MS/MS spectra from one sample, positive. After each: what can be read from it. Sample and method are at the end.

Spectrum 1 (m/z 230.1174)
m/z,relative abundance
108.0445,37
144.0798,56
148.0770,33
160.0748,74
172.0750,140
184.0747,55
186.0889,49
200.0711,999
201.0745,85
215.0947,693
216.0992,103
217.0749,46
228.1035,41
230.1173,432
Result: Ion formula C14H16NO2+; adduct and structure open. (p = 1.00). RT 149 s.
Fragment ions: 230.1173: C14H16NO2+ precursor; 215.0947: C13H13NO2+•; 200.0711: C12H10NO2+ (C2H6 lost); 184.0747: C12H10NO+ (C2H6O lost); 172.0750: C11H10NO+ (C3H6O lost); 160.0748: C10H10NO+ (C4H6O lost); 144.0798: C10H10N+ (C4H6O2 lost)

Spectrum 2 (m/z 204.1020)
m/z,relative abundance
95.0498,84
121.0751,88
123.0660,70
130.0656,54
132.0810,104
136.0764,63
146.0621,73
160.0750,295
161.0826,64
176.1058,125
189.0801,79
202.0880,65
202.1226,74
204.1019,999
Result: Ion formula C12H14NO2+; adduct and structure open. (p = 0.99). RT 169 s.
Fragment ions: 204.1019: C12H14NO2+ precursor; 176.1058: C11H14NO+ (CO lost); 161.0826: C10H11NO+•; 160.0750: C10H10NO+ (C2H4O lost); 136.0764: C8H10NO+ (C4H4O lost); 132.0810: C9H10N+ (C3H4O2 lost); 130.0656: C9H8N+ (C3H6O2 lost); 95.0498: C6H7O+

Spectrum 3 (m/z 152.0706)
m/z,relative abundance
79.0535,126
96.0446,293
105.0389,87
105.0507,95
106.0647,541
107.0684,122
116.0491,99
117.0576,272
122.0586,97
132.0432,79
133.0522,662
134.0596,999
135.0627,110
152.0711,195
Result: Likely formula C8H9NO2 ([M+H]+, ion C8H10NO2+). (p = 0.96). RT 178 s.
Fragment ions: 152.0711: C8H10NO2+ precursor; 134.0596: C8H8NO+ (H2O lost); 133.0522: C8H7NO+•; 117.0576: C8H7N+•; 116.0491: C8H6N+ (2 H2O lost); 106.0647: C7H8N+ (CH2O2 lost); 96.0446: C5H6NO+ (C3H4O lost); 79.0535: C6H7+ (C2H3NO2 lost)
Chance of each structure for C8H9NO2 [M+H]+: 2-(3-hydroxyprop-1-enyl)pyridin-3-ol, OCC=Cc1ncccc1O (8%); 1-(3-hydroxy-2-pyridinyl)propan-1-one, CCC(=O)c1ncccc1O (4%); 6-(3-hydroxyprop-1-enyl)pyridin-3-ol, OCC=Cc1ccc(O)cn1 (4%); other (84%)

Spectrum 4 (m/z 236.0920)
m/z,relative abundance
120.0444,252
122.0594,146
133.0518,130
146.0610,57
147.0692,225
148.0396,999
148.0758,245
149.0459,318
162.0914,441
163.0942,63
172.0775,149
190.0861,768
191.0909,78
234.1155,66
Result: Likely formula C12H13NO4 ([M+H]+, ion C12H14NO4+). (p = 0.97). RT 201 s.
Fragment ions: 190.0861: C11H12NO2+ (CH2O2 lost); 162.0914: C10H12NO+ (C2H2O3 lost); 148.0758: C9H10NO+ (C3H4O3 lost); 148.0396: C8H6NO2+ (C4H8O2 lost); 133.0518: C8H7NO+•; 122.0594: C7H8NO+; 120.0444: C7H6NO+

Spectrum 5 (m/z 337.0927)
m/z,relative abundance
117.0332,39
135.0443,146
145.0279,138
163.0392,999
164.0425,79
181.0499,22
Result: Likely formula C16H16O8 ([M+H]+, ion C16H17O8+). (p = 0.81). RT 204 s.
Fragment ions: 163.0392: C9H7O3+; 145.0279: C9H5O2+; 135.0443: C8H7O2+
Chance of each structure for C16H16O8 [M+H]+: Dactylifric acid, O=C(C=Cc1ccc(O)c(O)c1)OC1C=C(C(=O)O)CC(O)C1O (14%); 3-Caffeoylquinic acid lactone, O=C(C=Cc1ccc(O)c(O)c1)OC1CC2(O)CC(OC2=O)C1O (9%); 4-o-caffeoylshikimic acid, O=C(C=Cc1ccc(O)c(O)c1)OC1C(O)C=C(C(=O)O)CC1O (7%); O=C(C=Cc1ccc(O)c(O)c1)OC12CC(O)C(O)C(C1)OC2=O (5%); other (65%)

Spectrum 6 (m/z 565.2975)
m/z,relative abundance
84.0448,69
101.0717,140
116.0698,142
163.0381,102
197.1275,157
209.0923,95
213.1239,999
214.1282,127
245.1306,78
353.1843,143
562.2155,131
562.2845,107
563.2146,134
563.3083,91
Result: Likely formula C26H40N6O8 ([M+H]+, ion C26H41N6O8+). (p = 0.91). RT 220 s.
Fragment ions: 213.1239: C10H17N2O3+; 209.0923: C10H13N2O3+; 197.1275: C10H17N2O2+; 163.0381: C9H7O3+; 116.0698: C5H10NO2+; 101.0717: C4H9N2O+; 84.0448: C4H6NO+
Chance of each structure for C26H40N6O8 [M+H]+: CCC(C)C(NC(=O)C1CCC(=O)N1)C(=O)NC(CCC(N)=O)C(=O)N1CCCC1C(=O)N1CCCC1C(=O)O (in silico) (6%); CC(C)CC(NC(=O)C1CCC(=O)N1)C(=O)NC(CCC(N)=O)C(=O)N1CCCC1C(=O)N1CCCC1C(=O)O (in silico) (4%); other (90%)

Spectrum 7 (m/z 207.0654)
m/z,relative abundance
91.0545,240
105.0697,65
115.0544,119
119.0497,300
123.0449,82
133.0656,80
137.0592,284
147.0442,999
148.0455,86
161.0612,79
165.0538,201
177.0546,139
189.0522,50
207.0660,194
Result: Ion formula C11H11O4+; adduct and structure open. (p = 1.00). RT 222 s.
Fragment ions: 207.0660: C11H11O4+ precursor; 177.0546: C10H9O3+ (CH2O lost); 165.0538: C9H9O3+ (C2H2O lost); 147.0442: C9H7O2+ (C2H4O2 lost); 137.0592: C8H9O2+ (C3H2O2 lost); 133.0656: C9H9O+ (C2H2O3 lost); 123.0449: C7H7O2+ (C4H4O2 lost); 119.0497: C8H7O+ (C3H4O3 lost); 115.0544: C9H7+ (C2H4O4 lost); 105.0697: C8H9+; 91.0545: C7H7+

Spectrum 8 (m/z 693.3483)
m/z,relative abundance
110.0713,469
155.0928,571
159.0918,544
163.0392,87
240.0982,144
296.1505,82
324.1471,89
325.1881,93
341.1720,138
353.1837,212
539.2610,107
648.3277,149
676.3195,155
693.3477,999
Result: Likely formula C33H44N10O7 ([M+H]+, ion C33H45N10O7+). (p = 0.96). RT 222 s.
Fragment ions: 693.3477: C33H45N10O7+ precursor; 676.3195: C33H42N9O7+ (NH3 lost); 648.3277: C32H42N9O6+ (CH3NO lost); 539.2610: C27H35N6O6+; 163.0392: C9H7O3+; 159.0918: C10H11N2+; 155.0928: C6H11N4O+; 110.0713: C5H8N3+

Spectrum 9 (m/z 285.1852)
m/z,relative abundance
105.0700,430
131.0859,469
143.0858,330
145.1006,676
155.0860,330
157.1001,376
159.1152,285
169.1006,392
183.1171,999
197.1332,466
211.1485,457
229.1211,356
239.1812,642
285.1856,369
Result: Ion formula C19H25O2+; adduct and structure open. (p = 0.99). RT 226 s.
Fragment ions: 285.1856: C19H25O2+ precursor; 229.1211: C15H17O2+ (C4H8 lost); 211.1485: C16H19+ (C3H6O2 lost); 197.1332: C15H17+ (C4H8O2 lost); 183.1171: C14H15+; 169.1006: C13H13+; 157.1001: C12H13+; 155.0860: C12H11+; 145.1006: C11H13+; 143.0858: C11H11+; 131.0859: C10H11+; 105.0700: C8H9+

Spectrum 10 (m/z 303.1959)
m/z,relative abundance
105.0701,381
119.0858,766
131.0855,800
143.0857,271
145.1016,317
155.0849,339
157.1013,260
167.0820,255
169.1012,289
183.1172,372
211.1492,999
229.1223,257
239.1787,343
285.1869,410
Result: Ion formula C19H27O3+; adduct and structure open. (p = 0.95). RT 227 s.
Fragment ions: 239.1787: C18H23+ (CH2O2 + H2O lost); 229.1223: C15H17O2+ (C4H10O lost); 211.1492: C16H19+ (C3H8O3 lost); 183.1172: C14H15+; 169.1012: C13H13+; 157.1013: C12H13+; 155.0849: C12H11+; 145.1016: C11H13+; 143.0857: C11H11+; 131.0855: C10H11+; 119.0858: C9H11+; 105.0701: C8H9+

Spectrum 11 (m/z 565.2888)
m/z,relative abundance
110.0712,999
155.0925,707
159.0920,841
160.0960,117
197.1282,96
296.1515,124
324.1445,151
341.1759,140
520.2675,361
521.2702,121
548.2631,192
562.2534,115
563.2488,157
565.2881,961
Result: Likely formula C28H36N8O5 ([M+H]+, ion C28H37N8O5+). (p = 0.98). RT 227 s.
Fragment ions: 565.2881: C28H37N8O5+ precursor; 548.2631: C28H34N7O5+ (NH3 lost); 520.2675: C27H34N7O4+ (CH3NO lost); 324.1445: C17H18N5O2+; 197.1282: C10H17N2O2+; 159.0920: C10H11N2+; 155.0925: C6H11N4O+; 110.0712: C5H8N3+
Chance of each structure for C28H36N8O5 [M+H]+: CC(C)CC(NC(=O)C1CCC(=O)N1)C(=O)NC(Cc1c[nH]c2ccccc12)C(=O)NC(Cc1cnc[nH]1)C(N)=O (in silico) (12%); CCC(C)C(NC(=O)C1CCC(=O)N1)C(=O)NC(Cc1c[nH]c2ccccc12)C(=O)NC(Cc1cnc[nH]1)C(N)=O (in silico) (6%); other (82%)

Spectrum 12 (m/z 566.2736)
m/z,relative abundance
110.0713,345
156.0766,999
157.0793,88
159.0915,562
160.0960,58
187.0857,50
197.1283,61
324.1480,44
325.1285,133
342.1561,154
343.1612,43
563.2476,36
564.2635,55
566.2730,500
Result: Likely formula C28H35N7O6 ([M+H]+, ion C28H36N7O6+). Class: Polypeptides. (p = 0.99). RT 233 s.
Fragment ions: 566.2730: C28H36N7O6+ precursor; 342.1561: C17H20N5O3+; 325.1285: C17H17N4O3+; 324.1480: C22H18N3+; 197.1283: C10H17N2O2+; 187.0857: C11H11N2O+; 159.0915: C10H11N2+; 156.0766: C6H10N3O2+; 110.0713: C5H8N3+
Chance of each structure for C28H35N7O6 [M+H]+: CCC(C)C(NC(=O)C1CCC(=O)N1)C(=O)NC(Cc1c[nH]c2ccccc12)C(=O)NC(Cc1cnc[nH]1)C(=O)O (in silico) (16%); CC(C)CC(NC(=O)C1CCC(=O)N1)C(=O)NC(Cc1c[nH]c2ccccc12)C(=O)NC(Cc1cnc[nH]1)C(=O)O (in silico) (6%); other (78%)

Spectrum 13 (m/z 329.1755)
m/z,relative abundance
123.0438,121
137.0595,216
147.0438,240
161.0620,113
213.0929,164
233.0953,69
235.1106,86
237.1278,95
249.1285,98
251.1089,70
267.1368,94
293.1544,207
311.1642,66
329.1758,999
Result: Ion formula C20H25O4+; adduct and structure open. (p = 0.99). RT 263 s.
Fragment ions: 329.1758: C20H25O4+ precursor; 311.1642: C20H23O3+ (H2O lost); 293.1544: C20H21O2+ (2 H2O lost); 267.1368: C18H19O2+ (C2H6O2 lost); 249.1285: C18H17O+ (C2H8O3 lost); 237.1278: C17H17O+ (C3H8O3 lost); 235.1106: C17H15O+ (C3H10O3 lost); 233.0953: C17H13O+ (C3H12O3 lost); 147.0438: C9H7O2+; 137.0595: C8H9O2+; 123.0438: C7H7O2+

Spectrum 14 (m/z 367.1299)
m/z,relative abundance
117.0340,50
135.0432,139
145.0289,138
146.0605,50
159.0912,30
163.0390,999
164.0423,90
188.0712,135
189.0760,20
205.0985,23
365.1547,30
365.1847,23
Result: C20H18N2O5, seen as [M+H]+. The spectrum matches N-Caffeoyltryptophan, O=C(C=Cc1ccc(O)c(O)c1)NC(Cc1c[nH]c2ccccc12)C(=O)O (MSI level 2). RT 269 s.
Fragment ions: 188.0712: C11H10NO2+ (piece *C(Cc1c[nH]c2ccccc12)C(=O)O); 163.0390: C9H7O3+ caffeoyl acylium; 159.0912: C10H11N2+ tryptophan immonium; 146.0605: C9H8NO+; 145.0289: C9H5O2+; 135.0432: C8H7O2+ (piece *C=Cc1ccc(O)c(O)c1); 117.0340: C8H5O+

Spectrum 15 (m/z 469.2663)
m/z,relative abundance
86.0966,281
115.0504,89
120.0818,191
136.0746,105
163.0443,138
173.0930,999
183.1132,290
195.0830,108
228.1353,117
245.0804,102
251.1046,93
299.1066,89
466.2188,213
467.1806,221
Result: Not annotated. RT 279 s.

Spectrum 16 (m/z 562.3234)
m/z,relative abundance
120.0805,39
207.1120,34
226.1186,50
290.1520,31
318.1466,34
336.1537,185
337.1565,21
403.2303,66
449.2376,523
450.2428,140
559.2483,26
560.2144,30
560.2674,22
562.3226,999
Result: Likely formula C26H45N5O7 ([M+Na]+, ion C26H45N5NaO7+). (p = 0.90). RT 283 s.
Fragment ions: 562.3226: C26H45N5NaO7+ precursor; 403.2303: C19H32N4NaO4+; 207.1120: C11H15N2O2+; 120.0805: C8H10N+

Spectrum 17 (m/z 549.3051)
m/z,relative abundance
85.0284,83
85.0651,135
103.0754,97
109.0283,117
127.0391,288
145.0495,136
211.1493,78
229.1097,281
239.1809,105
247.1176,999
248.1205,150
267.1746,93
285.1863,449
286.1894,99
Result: Ion formula C30H45O9+; adduct and structure open. (p = 0.98). RT 303 s.
Fragment ions: 285.1863: C19H25O2+; 267.1746: C19H23O+; 247.1176: C11H19O6+; 145.0495: C6H9O4+; 127.0391: C6H7O3+; 109.0283: C6H5O2+; 103.0754: C5H11O2+; 85.0651: C5H9O+; 85.0284: C4H5O2+
Chance of each structure for C30H46O10 [M+H-H2O]+: C=C1C2CCC3C4(C)CC(OC5OC(CO)C(O)C(O)C5OC(=O)CC(C)C)CC(C(=O)O)C4CCC3(C2)C1O (8%); C=C1C2CCC3C4(C)CC(OC5OC(COC(=O)CC(C)C)C(O)C(O)C5O)CC(C(=O)O)C4CCC3(C2)C1O (6%); other (86%)

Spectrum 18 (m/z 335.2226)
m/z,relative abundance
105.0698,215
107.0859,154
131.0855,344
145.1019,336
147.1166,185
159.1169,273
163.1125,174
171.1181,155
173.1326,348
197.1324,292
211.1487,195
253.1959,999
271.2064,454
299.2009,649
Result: Likely formula C20H30O4 ([M+H]+, ion C20H31O4+). (p = 0.90). RT 303 s.
Fragment ions: 299.2009: C20H27O2+ (2 H2O lost); 271.2064: C19H27O+ (CH2O2 + H2O lost); 253.1959: C19H25+ (CH6O4 lost); 173.1326: C13H17+; 163.1125: C11H15O+; 159.1169: C12H15+; 147.1166: C11H15+; 145.1019: C11H13+; 131.0855: C10H11+; 107.0859: C8H11+; 105.0698: C8H9+

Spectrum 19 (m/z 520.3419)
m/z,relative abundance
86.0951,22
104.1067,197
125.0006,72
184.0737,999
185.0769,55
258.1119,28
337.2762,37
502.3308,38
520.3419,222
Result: [M+H]+ of LPC 18:2, C26H50NO7P (rule-based lipid annotation). Double-bond position and branching are not determined. RT 410 s.
Fragment ions: 520.3419: C26H51NO7P+ precursor; 184.0737: C5H15NO4P+; 125.0006: C2H6O4P+; 104.1067: C5H14NO+

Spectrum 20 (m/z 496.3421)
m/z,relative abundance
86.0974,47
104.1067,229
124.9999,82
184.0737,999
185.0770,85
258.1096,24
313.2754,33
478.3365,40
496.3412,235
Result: [M+H]+ of LPC 16:0, C24H50NO7P (rule-based lipid annotation). RT 421 s.
Fragment ions: 496.3412: C24H51NO7P+ precursor; 184.0737: C5H15NO4P+; 124.9999: C2H6O4P+; 104.1067: C5H14NO+

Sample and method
Source given for the study: food metagenome
Instrument: maXis
Material: food and beverage
Method: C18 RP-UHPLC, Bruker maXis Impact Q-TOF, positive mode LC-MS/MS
Extract: ethanol
Data set: Global Foodomics dataset 3500
Accession: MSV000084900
